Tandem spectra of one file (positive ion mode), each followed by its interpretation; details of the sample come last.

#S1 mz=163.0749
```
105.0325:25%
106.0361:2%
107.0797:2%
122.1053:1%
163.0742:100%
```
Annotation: Ion formula C10H11O2+; adduct and structure open. May be an in-source fragment. Retention time: 6.0 min.
Fragment ions: 163.0742 = C10H11O2+ (precursor); 105.0325 = C7H5O+ (C3H6O lost)

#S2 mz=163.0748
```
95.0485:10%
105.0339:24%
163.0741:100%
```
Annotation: Ion formula C10H11O2+; adduct and structure open. Retention time: 6.0 min.
Fragment ions: 163.0741 = C10H11O2+ (precursor); 105.0339 = C7H5O+ (C3H6O lost); 95.0485 = C6H7O+ (C4H4O lost)
Possible structures for C10H10O2 [M+H]+ (probability): Benzoylacetone, CC(=O)CC(=O)c1ccccc1: 0.23; Allyl benzoate, C=CCOC(=O)c1ccccc1: 0.08; something else: 0.69

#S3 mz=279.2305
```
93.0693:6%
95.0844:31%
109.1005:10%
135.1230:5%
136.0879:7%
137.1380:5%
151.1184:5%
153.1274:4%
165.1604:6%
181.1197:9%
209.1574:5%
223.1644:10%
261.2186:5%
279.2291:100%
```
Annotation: Ion formula C18H31O2+; adduct and structure open. Retention time: 6.0 min.
Fragment ions: 279.2291 = C18H31O2+ (precursor); 261.2186 = C18H29O+ (H2O lost); 153.1274 = C10H17O+; 109.1005 = C8H13+; 95.0844 = C7H11+; 93.0693 = C7H9+

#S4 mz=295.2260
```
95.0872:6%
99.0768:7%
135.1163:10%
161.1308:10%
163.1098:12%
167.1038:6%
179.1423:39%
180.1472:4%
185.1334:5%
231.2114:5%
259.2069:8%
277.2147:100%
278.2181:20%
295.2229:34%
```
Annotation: C18H31O3+; most likely C18H30O3 as [M+H]+. No structure assigned. Retention time: 6.1 min.
Fragment ions: 295.2229 = C18H31O3+ (precursor); 277.2147 = C18H29O2+ (H2O lost); 259.2069 = C18H27O+ (2 H2O lost); 231.2114 = C17H27+ (CH2O2 + H2O lost); 179.1423 = C12H19O+; 161.1308 = C12H17+; 135.1163 = C10H15+

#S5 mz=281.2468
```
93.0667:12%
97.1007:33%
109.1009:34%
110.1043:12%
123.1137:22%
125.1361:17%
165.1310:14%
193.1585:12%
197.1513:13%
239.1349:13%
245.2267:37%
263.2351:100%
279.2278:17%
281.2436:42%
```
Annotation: Ion formula C18H33O2+; adduct and structure open. Retention time: 6.2 min.
Fragment ions: 281.2436 = C18H33O2+ (precursor); 263.2351 = C18H31O+ (H2O lost); 245.2267 = C18H29+ (2 H2O lost); 193.1585 = C13H21O+ (C5H12O lost); 109.1009 = C8H13+; 97.1007 = C7H13+

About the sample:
Organism: Homo sapiens
MS platform: maXis
Preparation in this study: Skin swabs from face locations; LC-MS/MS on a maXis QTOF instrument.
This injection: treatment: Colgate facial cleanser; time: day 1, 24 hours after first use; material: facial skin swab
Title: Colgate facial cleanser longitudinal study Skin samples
Tags: Facial cleanser, skin, temporal
MassIVE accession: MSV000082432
